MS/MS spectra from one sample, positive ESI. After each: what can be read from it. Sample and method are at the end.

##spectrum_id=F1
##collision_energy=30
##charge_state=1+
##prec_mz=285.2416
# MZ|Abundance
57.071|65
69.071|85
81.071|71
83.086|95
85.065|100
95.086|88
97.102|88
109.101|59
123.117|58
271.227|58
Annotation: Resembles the [M+H]+ spectrum of Methyl 12-hydroxyoctadecanoate (CCCCCCC(O)CCCCCCCCCCC(=O)OC, m/z 315.2894); the precursor differs by -C2H6. Likely C17H32O3, observed as [M+H]+. The formula is firmer than the structure. Eluted at 15.9 min.
Fragment ions: m/z 123.117 C9H15+ (C8H18O3 lost); m/z 109.101 C8H13+ (C9H20O3 lost); m/z 97.102 C7H13+ (C10H20O3 lost); m/z 95.086 C7H11+ (C10H22O3 lost); m/z 85.065 C5H9O+; m/z 83.086 C6H11+; m/z 81.071 C6H9+; m/z 69.071 C5H9+; m/z 57.071 C4H9+

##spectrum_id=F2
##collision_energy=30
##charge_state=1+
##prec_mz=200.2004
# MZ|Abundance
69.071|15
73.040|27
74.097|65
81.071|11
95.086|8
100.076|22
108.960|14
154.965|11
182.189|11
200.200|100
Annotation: The ion is C12H26NO+. (p = 0.93). Eluted at 16.0 min.
Fragment ions: m/z 200.200 C12H26NO+ precursor; m/z 100.076 C5H10NO+ (C7H16 lost); m/z 95.086 C7H11+ (C5H15NO lost); m/z 81.071 C6H9+ (C6H17NO lost); m/z 74.097 C4H12N+ (C8H14O lost); m/z 69.071 C5H9+ (C7H17NO lost)

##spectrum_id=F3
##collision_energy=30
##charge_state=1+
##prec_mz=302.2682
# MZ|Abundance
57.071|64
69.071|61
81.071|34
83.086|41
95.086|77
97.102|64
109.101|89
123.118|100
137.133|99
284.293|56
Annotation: The ion is C17H36NO3+. (p = 0.98). Eluted at 16.0 min.
Fragment ions: m/z 137.133 C10H17+ (C7H19NO3 lost); m/z 123.118 C9H15+ (C8H21NO3 lost); m/z 109.101 C8H13+ (C9H23NO3 lost); m/z 97.102 C7H13+; m/z 95.086 C7H11+; m/z 83.086 C6H11+; m/z 81.071 C6H9+; m/z 69.071 C5H9+; m/z 57.071 C4H9+

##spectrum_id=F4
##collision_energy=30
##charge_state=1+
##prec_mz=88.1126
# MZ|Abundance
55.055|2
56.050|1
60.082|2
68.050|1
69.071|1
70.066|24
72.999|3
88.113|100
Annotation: Unknown. Eluted at 16.0 min.

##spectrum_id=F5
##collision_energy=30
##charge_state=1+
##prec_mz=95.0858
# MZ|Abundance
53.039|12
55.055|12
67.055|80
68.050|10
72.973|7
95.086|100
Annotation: The ion is C7H11+. (p = 0.99). Eluted at 16.0 min.
Fragment ions: m/z 95.086 C7H11+ precursor; m/z 67.055 C5H7+ (C2H4 lost); m/z 55.055 C4H7+ (C3H4 lost); m/z 53.039 C4H5+ (C3H6 lost)

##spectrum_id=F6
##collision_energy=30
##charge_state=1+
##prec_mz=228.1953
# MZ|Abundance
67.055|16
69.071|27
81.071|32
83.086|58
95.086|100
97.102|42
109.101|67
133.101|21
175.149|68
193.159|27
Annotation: The ion is C13H26NO2+. Class: Fatty Acyls. (p = 1.00). Eluted at 16.0 min.
Fragment ions: m/z 193.159 C13H21O+ (H2O + NH3 lost); m/z 175.149 C13H19+ (2 H2O + NH3 lost); m/z 133.101 C10H13+ (C3H13NO2 lost); m/z 109.101 C8H13+ (C5H13NO2 lost); m/z 97.102 C7H13+ (C6H13NO2 lost); m/z 95.086 C7H11+ (C6H15NO2 lost); m/z 83.086 C6H11+ (C7H15NO2 lost); m/z 81.071 C6H9+ (C7H17NO2 lost); m/z 69.071 C5H9+ (C8H17NO2 lost); m/z 67.055 C5H7+ (C8H19NO2 lost)

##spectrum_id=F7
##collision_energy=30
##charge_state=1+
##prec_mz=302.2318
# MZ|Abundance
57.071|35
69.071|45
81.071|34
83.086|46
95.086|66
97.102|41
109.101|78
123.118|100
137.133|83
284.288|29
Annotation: Likely formula C16H28O4 ([M+NH4]+, ion C16H32NO4+). (p = 0.93). Eluted at 16.0 min.
Fragment ions: m/z 137.133 C10H17+ (C6H15NO4 lost); m/z 123.118 C9H15+ (C7H17NO4 lost); m/z 109.101 C8H13+ (C8H19NO4 lost); m/z 97.102 C7H13+; m/z 95.086 C7H11+; m/z 83.086 C6H11+; m/z 81.071 C6H9+; m/z 69.071 C5H9+; m/z 57.071 C4H9+

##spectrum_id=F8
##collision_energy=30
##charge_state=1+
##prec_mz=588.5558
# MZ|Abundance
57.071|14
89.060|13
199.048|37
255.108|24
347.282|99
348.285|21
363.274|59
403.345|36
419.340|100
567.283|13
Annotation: No confident match or formula. Eluted at 16.1 min.

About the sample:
Source: Homo sapiens
MS platform: Agilent 6545 QTOF
Genotype: KDM2B knockdown (shKDM2B)
Strain: MDA-MB-231
Material: breast cancer cells
Extract: 80% methanol
Sample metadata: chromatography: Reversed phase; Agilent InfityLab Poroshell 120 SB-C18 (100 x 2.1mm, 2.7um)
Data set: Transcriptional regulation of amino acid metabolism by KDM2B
